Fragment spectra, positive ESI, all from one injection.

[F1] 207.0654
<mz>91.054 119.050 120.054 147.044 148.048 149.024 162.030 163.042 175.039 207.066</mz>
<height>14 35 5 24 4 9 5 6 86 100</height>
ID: Sinapic acid, COc1cc(C=CC(=O)O)cc(OC)c1O or a close isomer (C11H12O5, [M+H-H2O]+). It comes off at 3.3 min.
Fragment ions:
- 91.054 C7H7+ (C4H4O4 lost)
- 119.050 C8H7O+ (C3H4O3 lost)
- 147.044 C9H7O2+ (C2H4O2 lost)
- 149.024 C8H5O3+ (C3H6O lost)
- 175.039 C10H7O3+ (CH4O lost)
- 207.066 precursor
Possible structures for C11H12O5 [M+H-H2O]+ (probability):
- Sinapic acid, COc1cc(C=CC(=O)O)cc(OC)c1O: 0.41
- none of these: 0.59

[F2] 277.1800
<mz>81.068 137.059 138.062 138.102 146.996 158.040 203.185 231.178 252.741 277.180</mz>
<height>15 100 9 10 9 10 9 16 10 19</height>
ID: Ion formula C17H25O3+; adduct and structure open. It comes off at 5.3 min.
Fragment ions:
- 137.059 C8H9O2+ (C9H16O lost)
- 277.180 precursor
Possible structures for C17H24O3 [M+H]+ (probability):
- shogaol, CCCCCC=CC(=O)CCc1ccc(O)c(OC)c1: 0.21
- none of these: 0.79

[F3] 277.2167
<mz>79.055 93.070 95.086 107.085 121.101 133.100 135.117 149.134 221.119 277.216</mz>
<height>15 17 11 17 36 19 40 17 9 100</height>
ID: Ion formula C18H29O2+; adduct and structure open. Class: Fatty Acyls. It comes off at 6.7 min.
Fragment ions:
- 79.055 C6H7+ (C12H22O2 lost)
- 93.070 C7H9+ (C11H20O2 lost)
- 95.086 C7H11+ (C11H18O2 lost)
- 107.085 C8H11+ (C10H18O2 lost)
- 121.101 C9H13+ (C9H16O2 lost)
- 133.100 C10H13+ (C8H16O2 lost)
- 135.117 C10H15+ (C8H14O2 lost)
- 277.216 precursor

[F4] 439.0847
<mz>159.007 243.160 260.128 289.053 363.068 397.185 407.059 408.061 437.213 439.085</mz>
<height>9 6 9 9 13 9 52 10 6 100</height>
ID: C17H20NaO12+; most likely C17H20O12 as [M+Na]+. No structure assigned. It comes off at 2.5 min.
Fragment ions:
- 289.053 C9H14NaO9+ (C8H6O3 lost)
- 363.068 C15H16NaO9+ (C2H4O3 lost)
- 407.059 C16H16NaO11+ (CH4O lost)
- 439.085 precursor

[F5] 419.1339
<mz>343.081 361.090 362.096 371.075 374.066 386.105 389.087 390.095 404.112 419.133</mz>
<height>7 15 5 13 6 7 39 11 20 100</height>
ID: C21H23O9+; most likely C21H22O9 as [M+H]+. No structure assigned. Class: Flavonoids. It comes off at 6.3 min.
Fragment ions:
- 343.081 C18H15O7+ (C3H8O2 lost)
- 389.087 C19H17O9+ (C2H6 lost)
- 390.095 C19H18O9+•
- 404.112 C20H20O9+•
- 419.133 precursor
Possible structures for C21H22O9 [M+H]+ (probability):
- Natsudaidain, COc1ccc(-c2oc3c(OC)c(OC)c(OC)c(OC)c3c(=O)c2O)cc1OC: 0.07
- Gardenin A, COc1cc(-c2cc(=O)c3c(O)c(OC)c(OC)c(OC)c3o2)cc(OC)c1OC: 0.06
- 8-Hydroxy-3,5,7,3',4',5'-hexamethoxyflavone, COc1cc(-c2oc3c(O)c(OC)cc(OC)c3c(=O)c2OC)cc(OC)c1OC: 0.04
- 6-Hydroxy-3,3',4',5,7,8-hexamethoxyflavone, COc1ccc(-c2oc3c(OC)c(OC)c(O)c(OC)c3c(=O)c2OC)cc1OC: 0.03
- none of these: 0.80

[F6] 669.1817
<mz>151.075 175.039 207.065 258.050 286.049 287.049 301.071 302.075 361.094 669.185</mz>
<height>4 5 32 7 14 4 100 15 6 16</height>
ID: C33H33O15+; most likely C33H32O15 as [M+H]+. No structure assigned. It comes off at 3.7 min.
Fragment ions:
- 151.075 C9H11O2+
- 175.039 C10H7O3+
- 207.065 C11H11O4+
- 301.071 C16H13O6+
- 361.094 C18H17O8+
- 669.185 precursor
Possible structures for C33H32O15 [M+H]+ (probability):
- COc1cc(-c2cc(=O)c3c(O)cc(OC4OC(COC(=O)C=Cc5cc(OC)c(O)c(OC)c5)C(O)C(O)C4O)cc3o2)ccc1O (in silico): 0.15
- COc1cc(C=CC(=O)OCC2OC(Oc3cc4oc(-c5ccc(O)cc5)cc(=O)c4c(O)c3OC)C(O)C(O)C2O)cc(OC)c1O: 0.05
- COc1cc(C=CC(=O)OCC2OC(Oc3cc(OC)c4c(=O)cc(-c5ccc(O)c(O)c5)oc4c3)C(O)C(O)C2O)cc(OC)c1O (in silico): 0.04
- none of these: 0.76

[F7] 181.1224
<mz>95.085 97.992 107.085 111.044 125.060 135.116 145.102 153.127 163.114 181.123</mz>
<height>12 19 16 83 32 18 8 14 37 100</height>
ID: Ion formula C11H17O2+; adduct and structure open. It comes off at 4.5 min.
Fragment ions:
- 95.085 C7H11+ (C4H6O2 lost)
- 107.085 C8H11+ (C3H6O2 lost)
- 111.044 C6H7O2+ (C5H10 lost)
- 125.060 C7H9O2+ (C4H8 lost)
- 135.116 C10H15+ (CH2O2 lost)
- 153.127 C10H17O+ (CO lost)
- 181.123 precursor

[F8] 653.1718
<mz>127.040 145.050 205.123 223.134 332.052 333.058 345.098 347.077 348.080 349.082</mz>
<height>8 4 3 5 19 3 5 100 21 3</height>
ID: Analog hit: Spinacetin 3-gentiobioside | COc1cc(-c2oc3cc(O)c(OC)c(O)c3c(=O)c2OC2OC(COC3OC(CO)C(O)C(O)C3O)C(O)C(O)C2O)ccc1O | [M+H]+ | delta -18.0106 | -H2O. Ion formula C29H33O17+. Suggests water lost: an anhydro form, or an in-source dehydration ion of the same compound. The link is tentative. It comes off at 2.9 min.
Fragment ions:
- 127.040 C6H7O3+
- 145.050 C6H9O4+
- 332.052 C16H12O8+•
- 347.077 C17H15O8+

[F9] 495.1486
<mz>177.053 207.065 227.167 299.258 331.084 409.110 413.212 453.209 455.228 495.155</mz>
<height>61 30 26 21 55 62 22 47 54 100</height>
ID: No annotation. It comes off at 2.9 min.

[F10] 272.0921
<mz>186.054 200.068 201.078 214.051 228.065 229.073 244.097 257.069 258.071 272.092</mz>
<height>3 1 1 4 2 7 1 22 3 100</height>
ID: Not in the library, but it fragments like Iso-gamma-fagarine (COc1cccc2c(=O)c3ccoc3n(C)c12) offset by +42.0106 = +C2H2O. So [M+H]+ of C15H13NO4. The formula is firmer than the structure. It comes off at 5.0 min.
Fragment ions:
- 214.051 C12H8NO3+ (C3H6O lost)
- 228.065 C13H10NO3+ (C2H4O lost)
- 229.073 C13H11NO3+•
- 257.069 C14H11NO4+•
- 272.092 precursor

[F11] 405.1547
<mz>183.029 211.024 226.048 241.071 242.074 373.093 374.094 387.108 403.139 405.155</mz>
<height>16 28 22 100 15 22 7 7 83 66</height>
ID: C21H25O8+; most likely C21H24O8 as [M+H]+. No structure assigned. It comes off at 5.1 min.
Fragment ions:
- 183.029 C8H7O5+
- 211.024 C9H7O6+ (C12H18O2 lost)
- 226.048 C10H10O6+•
- 241.071 C11H13O6+ (C10H12O2 lost)
- 405.155 precursor
Possible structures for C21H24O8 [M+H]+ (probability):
- Citromitin, COc1ccc(C2CC(=O)c3c(OC)c(OC)c(OC)c(OC)c3O2)cc1OC: 0.44
- COc1c(C)cc(C2CC(=O)c3c(OC)c(OC)c(OC)c(OC)c3O2)cc1O: 0.08
- none of these: 0.48

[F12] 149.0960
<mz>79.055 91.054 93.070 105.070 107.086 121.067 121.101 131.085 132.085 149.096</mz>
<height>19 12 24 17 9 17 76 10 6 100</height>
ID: Ion formula C10H13O+; adduct and structure open. It comes off at 3.1 min.
Fragment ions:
- 79.055 C6H7+ (C4H6O lost)
- 91.054 C7H7+ (C3H6O lost)
- 93.070 C7H9+ (C3H4O lost)
- 105.070 C8H9+ (C2H4O lost)
- 107.086 C8H11+ (C2H2O lost)
- 121.101 C9H13+ (CO lost)
- 131.085 C10H11+ (H2O lost)
- 149.096 precursor

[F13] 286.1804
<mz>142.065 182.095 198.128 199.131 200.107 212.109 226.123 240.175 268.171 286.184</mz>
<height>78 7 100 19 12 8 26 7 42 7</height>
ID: C18H24NO2+; most likely C18H23NO2 as [M+H]+. No structure assigned. It comes off at 5.8 min.
Fragment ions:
- 142.065 C10H8N+ (C8H16O2 lost)
- 198.128 C14H16N+ (C4H8O2 lost)
- 200.107 C13H14NO+ (C5H10O lost)
- 226.123 C15H16NO+ (C3H8O lost)
- 240.175 C17H22N+ (CH2O2 lost)
- 268.171 C18H22NO+ (H2O lost)
- 286.184 precursor

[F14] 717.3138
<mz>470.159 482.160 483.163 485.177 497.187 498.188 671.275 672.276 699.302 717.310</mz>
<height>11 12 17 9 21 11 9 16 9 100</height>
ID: Ion C39H46FN4O6S+; neutral C39H45FN4O6S, RDBE 19; structure open. It comes off at 6.5 min.
Fragment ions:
- 672.276 C37H41FN4O5S+•
- 699.302 C39H44FN4O5S+ (H2O lost)
- 717.310 precursor

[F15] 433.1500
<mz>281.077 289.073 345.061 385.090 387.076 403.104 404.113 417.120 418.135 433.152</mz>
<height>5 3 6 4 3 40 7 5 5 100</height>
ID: C22H25O9+; most likely C22H24O9 as [M+H]+. No structure assigned. Class: Flavonoids. It comes off at 5.5 min.
Fragment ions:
- 345.061 C17H13O8+ (C5H12O lost)
- 403.104 C20H19O9+ (C2H6 lost)
- 433.152 precursor
Possible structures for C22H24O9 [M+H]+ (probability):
- COc1c(O)ccc2c(C3OC(CO)C(O)C(O)C3O)c3cc(C)cc(O)c3c(O)c12: 0.10
- none of these: 0.90

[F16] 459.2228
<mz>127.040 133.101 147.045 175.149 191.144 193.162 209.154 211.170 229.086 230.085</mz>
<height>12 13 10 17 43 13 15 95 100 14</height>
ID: C22H35O10+; most likely C22H34O10 as [M+H]+. No structure assigned. It comes off at 3.3 min.
Fragment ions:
- 127.040 C6H7O3+
- 133.101 C10H13+
- 147.045 C9H7O2+
- 175.149 C13H19+
- 209.154 C13H21O2+
- 211.170 C13H23O2+
- 229.086 C14H13O3+

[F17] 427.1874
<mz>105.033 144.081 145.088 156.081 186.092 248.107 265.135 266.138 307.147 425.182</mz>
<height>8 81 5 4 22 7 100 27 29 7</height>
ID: C23H27N2O6+; most likely C23H26N2O6 as [M+H]+. No structure assigned. It comes off at 3.1 min.
Fragment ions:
- 105.033 C7H5O+
- 144.081 C10H10N+
- 186.092 C12H12NO+
- 248.107 C17H14NO+ (C6H13NO5 lost)
- 265.135 C17H17N2O+ (C6H10O5 lost)
Possible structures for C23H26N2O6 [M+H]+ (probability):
- O=C(NCCc1cn(C2OC(CO)C(O)C(O)C2O)c2ccccc12)c1ccccc1 (in silico): 0.23
- none of these: 0.77

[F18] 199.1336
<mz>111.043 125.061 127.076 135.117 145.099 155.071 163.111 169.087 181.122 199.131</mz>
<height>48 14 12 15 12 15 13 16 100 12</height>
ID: C11H19O3+; most likely C11H18O3 as [M+H]+. No structure assigned. It comes off at 4.5 min.
Fragment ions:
- 111.043 C6H7O2+ (C5H12O lost)
- 125.061 C7H9O2+ (C4H10O lost)
- 127.076 C7H11O2+ (C4H8O lost)
- 135.117 C10H15+ (CH2O2 + H2O lost)
- 155.071 C8H11O3+ (C3H8 lost)
- 169.087 C9H13O3+ (C2H6 lost)
- 181.122 C11H17O2+ (H2O lost)

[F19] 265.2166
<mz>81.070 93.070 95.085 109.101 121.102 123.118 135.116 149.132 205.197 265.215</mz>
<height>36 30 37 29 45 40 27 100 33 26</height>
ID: Ion formula C17H29O2+; adduct and structure open. It comes off at 7.2 min.
Fragment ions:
- 81.070 C6H9+ (C11H20O2 lost)
- 93.070 C7H9+ (C10H20O2 lost)
- 95.085 C7H11+ (C10H18O2 lost)
- 109.101 C8H13+ (C9H16O2 lost)
- 121.102 C9H13+ (C8H16O2 lost)
- 123.118 C9H15+ (C8H14O2 lost)
- 135.116 C10H15+ (C7H14O2 lost)
- 149.132 C11H17+ (C6H12O2 lost)
- 265.215 precursor

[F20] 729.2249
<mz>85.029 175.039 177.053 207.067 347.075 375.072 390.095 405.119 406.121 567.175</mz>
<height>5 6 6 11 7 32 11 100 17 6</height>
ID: C32H41O19+; most likely C32H40O19 as [M+H]+. No structure assigned. It comes off at 3.0 min.
Fragment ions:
- 85.029 C4H5O2+
- 175.039 C10H7O3+
- 347.075 C17H15O8+
- 375.072 C18H15O9+
- 390.095 C19H18O9+•
- 405.119 C20H21O9+

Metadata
Sample origin: Citrus sinensis
Mass spectrometer: maXis 4G
Preparation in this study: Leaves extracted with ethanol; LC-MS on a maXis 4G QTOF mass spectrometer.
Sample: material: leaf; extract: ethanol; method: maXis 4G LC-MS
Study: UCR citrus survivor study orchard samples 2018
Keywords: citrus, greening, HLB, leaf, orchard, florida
